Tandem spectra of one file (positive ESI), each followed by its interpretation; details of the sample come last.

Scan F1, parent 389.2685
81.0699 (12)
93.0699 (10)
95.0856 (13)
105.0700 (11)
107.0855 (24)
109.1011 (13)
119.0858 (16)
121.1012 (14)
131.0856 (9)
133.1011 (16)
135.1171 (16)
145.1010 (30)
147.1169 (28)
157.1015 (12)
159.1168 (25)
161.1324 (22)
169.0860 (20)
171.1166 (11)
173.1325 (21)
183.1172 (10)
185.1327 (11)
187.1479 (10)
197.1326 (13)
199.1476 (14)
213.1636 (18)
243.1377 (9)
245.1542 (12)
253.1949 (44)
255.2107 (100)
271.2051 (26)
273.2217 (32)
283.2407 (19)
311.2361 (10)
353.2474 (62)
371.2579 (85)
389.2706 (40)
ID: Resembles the [M+H-H2O]+ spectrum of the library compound (CC(C(O)CC(=O)O)C1CCC2C3C(O)CC4CC(O)CCC4(C)C3CCC12C, m/z 391.2843); the precursor differs by -H2. Ion formula C24H37O4+. The formula is firmer than the structure. RT = 4.2 min

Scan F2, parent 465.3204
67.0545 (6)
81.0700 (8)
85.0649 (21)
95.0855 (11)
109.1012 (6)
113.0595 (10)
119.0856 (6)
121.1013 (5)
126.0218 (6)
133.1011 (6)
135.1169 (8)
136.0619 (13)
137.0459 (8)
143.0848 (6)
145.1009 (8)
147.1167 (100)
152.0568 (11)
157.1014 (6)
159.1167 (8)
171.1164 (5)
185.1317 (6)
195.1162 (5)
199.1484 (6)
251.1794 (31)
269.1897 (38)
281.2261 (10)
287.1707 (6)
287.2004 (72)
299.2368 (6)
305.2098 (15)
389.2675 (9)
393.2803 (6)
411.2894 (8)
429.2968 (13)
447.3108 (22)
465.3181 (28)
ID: C27H45O6+; most likely C27H44O6 as [M+H]+. No structure assigned. RT = 3.9 min.
Possible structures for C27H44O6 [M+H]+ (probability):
  0.10 atroviolacegenin, CC1C2C(CC3C4CC(O)C5CC(O)C(O)CC5(C)C4CCC32C)OC12CCC(CO)CO2
  0.90 not listed

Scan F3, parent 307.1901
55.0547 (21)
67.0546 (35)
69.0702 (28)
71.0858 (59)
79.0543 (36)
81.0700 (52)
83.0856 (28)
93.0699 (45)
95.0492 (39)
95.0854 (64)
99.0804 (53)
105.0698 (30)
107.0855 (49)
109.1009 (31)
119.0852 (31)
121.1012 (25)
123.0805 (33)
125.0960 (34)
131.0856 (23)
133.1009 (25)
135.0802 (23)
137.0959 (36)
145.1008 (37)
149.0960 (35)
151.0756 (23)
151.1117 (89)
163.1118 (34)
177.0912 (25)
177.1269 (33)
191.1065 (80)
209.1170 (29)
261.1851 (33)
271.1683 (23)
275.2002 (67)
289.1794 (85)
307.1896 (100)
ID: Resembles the [M+H-H2O]+ spectrum of FA 18:2;O3 (m/z 311.2217); the precursor differs by -H4. That gives C18H27O4+. The scaffold is a hypothesis. RT = 5.2 min

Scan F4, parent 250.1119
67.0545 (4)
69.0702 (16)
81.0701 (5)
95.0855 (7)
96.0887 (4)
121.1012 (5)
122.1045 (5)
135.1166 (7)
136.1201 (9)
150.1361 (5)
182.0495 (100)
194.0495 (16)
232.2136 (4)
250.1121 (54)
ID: Ion formula C11H16N5S+; adduct and structure open. RT = 4.2 min

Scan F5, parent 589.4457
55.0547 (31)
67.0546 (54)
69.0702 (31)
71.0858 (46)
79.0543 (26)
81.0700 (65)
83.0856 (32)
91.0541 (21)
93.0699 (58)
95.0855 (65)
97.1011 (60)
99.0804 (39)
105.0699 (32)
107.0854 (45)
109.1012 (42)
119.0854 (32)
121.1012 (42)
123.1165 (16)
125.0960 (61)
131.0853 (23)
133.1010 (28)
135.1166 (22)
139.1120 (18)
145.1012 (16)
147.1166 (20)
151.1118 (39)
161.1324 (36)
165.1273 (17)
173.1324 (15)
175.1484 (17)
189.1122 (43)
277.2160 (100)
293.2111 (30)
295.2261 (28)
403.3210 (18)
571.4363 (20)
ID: Ion formula C36H61O6+; adduct and structure open. RT = 5.6 min

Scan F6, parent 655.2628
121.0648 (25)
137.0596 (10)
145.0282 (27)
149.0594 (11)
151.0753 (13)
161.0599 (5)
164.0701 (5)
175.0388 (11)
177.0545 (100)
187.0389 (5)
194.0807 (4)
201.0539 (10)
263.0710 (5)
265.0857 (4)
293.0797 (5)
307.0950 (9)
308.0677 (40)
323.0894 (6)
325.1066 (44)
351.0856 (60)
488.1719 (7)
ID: C37H39N2O9+; most likely C37H38N2O9 as [M+H]+. No structure assigned. RT = 4.7 min.
Possible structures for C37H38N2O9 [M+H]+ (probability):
  0.15 COc1cc(C=C(Oc2ccc(C=CC(=O)NCCc3ccc(O)c(OC)c3)cc2OC)C(=O)NCCc2ccc(O)cc2)ccc1O (in silico)
  0.85 not listed

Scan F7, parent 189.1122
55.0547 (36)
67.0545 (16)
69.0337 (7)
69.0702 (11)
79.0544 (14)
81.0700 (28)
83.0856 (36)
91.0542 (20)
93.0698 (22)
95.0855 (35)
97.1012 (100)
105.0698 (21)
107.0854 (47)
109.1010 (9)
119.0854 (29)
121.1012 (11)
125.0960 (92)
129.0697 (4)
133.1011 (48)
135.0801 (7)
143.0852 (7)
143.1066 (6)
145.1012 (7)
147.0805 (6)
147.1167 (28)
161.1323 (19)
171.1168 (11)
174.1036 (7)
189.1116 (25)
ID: Ion formula C9H17O4+; adduct and structure open. Likely class: Fatty Acyls. RT = 5.4 min

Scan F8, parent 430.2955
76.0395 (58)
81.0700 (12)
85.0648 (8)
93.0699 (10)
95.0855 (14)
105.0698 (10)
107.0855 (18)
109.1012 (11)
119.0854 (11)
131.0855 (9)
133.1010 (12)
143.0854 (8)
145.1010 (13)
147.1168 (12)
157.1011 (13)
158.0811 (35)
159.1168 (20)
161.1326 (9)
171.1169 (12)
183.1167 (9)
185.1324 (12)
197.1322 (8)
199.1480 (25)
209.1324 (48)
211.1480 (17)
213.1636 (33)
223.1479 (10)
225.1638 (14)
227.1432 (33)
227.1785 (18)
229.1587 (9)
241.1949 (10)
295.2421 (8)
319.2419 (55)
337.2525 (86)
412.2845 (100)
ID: Ion formula C26H40NO4+; adduct and structure open. Likely class: Steroids and steroid derivatives. RT = 4.5 min

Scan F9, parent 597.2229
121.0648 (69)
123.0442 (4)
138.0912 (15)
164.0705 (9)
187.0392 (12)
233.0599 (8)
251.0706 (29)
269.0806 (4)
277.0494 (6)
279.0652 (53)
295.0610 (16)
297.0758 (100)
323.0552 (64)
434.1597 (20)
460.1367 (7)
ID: C34H33N2O8+; most likely C34H32N2O8 as [M+H]+. No structure assigned. RT = 4.1 min.
Possible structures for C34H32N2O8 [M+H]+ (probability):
  0.49 O=C(C=Cc1cc(O)c2c(c1)C(C(=O)NCCc1ccc(O)cc1)C(c1ccc(O)c(O)c1)O2)NCCc1ccc(O)cc1
  0.51 not listed

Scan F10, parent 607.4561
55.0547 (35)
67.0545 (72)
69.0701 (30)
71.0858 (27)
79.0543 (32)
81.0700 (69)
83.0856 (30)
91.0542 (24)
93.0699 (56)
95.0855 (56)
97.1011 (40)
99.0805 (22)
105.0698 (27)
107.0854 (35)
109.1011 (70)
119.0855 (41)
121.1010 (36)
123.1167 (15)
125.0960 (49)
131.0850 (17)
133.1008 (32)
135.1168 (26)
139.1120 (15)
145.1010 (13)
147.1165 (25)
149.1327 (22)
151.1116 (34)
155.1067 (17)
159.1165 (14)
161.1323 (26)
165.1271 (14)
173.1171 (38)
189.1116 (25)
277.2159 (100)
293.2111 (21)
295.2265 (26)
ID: Ion formula C36H63O7+; adduct and structure open. This ion alone may not settle the call. RT = 5.6 min

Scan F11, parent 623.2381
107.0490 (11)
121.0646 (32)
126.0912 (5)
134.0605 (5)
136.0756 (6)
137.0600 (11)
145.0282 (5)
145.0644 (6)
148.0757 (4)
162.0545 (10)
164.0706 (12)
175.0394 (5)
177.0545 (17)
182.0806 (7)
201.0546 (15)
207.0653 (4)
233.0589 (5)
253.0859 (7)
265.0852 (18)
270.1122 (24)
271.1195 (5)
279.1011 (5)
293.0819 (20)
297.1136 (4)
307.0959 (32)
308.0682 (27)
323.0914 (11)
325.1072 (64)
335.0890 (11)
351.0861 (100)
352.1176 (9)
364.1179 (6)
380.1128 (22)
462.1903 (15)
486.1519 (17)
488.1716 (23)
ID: C36H35N2O8+; most likely C36H34N2O8 as [M+H]+. No structure assigned. Likely class: 2-arylbenzofuran flavonoids. RT = 4.2 min

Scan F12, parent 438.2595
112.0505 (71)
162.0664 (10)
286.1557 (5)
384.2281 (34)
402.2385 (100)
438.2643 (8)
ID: C22H36N3O6+; most likely C22H35N3O6 as [M+H]+. No structure assigned. RT = 4.0 min

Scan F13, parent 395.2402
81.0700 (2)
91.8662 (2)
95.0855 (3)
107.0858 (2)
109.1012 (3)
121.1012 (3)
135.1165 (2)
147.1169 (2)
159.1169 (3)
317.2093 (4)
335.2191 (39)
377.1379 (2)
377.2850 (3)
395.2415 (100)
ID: C20H36NaO6+; most likely C20H36O6 as [M+Na]+. No structure assigned. RT = 5.0 min

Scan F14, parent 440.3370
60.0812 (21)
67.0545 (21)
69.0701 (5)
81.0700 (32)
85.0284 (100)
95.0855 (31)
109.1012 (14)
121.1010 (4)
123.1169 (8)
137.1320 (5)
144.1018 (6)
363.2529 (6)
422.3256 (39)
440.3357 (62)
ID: Lipid: CAR 18:2;O (C25H45NO5, [M+H]+). Only the carbons, unsaturation and extra oxygens of the chain are known. RT = 5.3 min

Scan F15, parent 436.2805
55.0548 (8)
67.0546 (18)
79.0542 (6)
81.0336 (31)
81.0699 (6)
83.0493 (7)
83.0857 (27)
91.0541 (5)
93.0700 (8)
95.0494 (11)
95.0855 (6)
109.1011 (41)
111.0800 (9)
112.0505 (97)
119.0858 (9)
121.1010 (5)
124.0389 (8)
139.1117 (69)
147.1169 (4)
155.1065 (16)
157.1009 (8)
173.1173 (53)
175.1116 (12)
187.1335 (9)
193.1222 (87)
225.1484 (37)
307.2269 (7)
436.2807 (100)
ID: Formula C23H37N3O5 ([M+H]+), rings plus double bonds: 7. No structure assigned. RT = 4.9 min

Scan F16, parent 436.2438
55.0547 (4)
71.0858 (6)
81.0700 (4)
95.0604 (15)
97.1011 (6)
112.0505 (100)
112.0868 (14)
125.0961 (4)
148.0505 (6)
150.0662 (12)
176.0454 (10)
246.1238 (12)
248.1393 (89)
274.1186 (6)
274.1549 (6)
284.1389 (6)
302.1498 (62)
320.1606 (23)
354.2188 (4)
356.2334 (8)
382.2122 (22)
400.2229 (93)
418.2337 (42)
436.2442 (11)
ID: C22H34N3O6+; most likely C22H33N3O6 as [M+H]+. No structure assigned. RT = 4.2 min

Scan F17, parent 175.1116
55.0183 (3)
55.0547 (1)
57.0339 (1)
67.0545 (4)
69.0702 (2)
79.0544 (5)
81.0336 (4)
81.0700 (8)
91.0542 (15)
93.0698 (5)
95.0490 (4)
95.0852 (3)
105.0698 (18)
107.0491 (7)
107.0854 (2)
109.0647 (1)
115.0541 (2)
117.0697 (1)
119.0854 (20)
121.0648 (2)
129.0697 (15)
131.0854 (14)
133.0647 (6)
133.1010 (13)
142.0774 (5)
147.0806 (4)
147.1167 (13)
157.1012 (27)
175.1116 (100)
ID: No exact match. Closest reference: 3-(2-methylpropyl)-3a,4,5,6-tetrahydro-2-benzofuran-1(3h)-one, CC(C)CC1OC(=O)C2=CCCCC21 ([M+H-H2O]+ 177.1274), shifted by -2.0157 (-H2). That gives C12H15O+. Treat the relationship as a lead only. RT = 4.7 min

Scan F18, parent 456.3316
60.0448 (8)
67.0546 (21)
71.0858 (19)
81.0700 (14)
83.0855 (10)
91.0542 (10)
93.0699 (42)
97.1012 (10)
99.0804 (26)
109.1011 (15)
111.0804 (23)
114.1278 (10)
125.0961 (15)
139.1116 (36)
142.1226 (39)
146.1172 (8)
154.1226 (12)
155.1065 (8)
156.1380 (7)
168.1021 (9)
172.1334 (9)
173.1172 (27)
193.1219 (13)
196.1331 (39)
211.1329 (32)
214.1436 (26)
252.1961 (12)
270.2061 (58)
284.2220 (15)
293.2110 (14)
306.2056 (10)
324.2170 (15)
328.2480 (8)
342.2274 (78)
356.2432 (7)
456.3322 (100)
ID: Tentative composition C25H46NO6+. RT = 4.1 min

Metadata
Source given for the study: environmental samples
Mass spectrometer: Q Exactive
Study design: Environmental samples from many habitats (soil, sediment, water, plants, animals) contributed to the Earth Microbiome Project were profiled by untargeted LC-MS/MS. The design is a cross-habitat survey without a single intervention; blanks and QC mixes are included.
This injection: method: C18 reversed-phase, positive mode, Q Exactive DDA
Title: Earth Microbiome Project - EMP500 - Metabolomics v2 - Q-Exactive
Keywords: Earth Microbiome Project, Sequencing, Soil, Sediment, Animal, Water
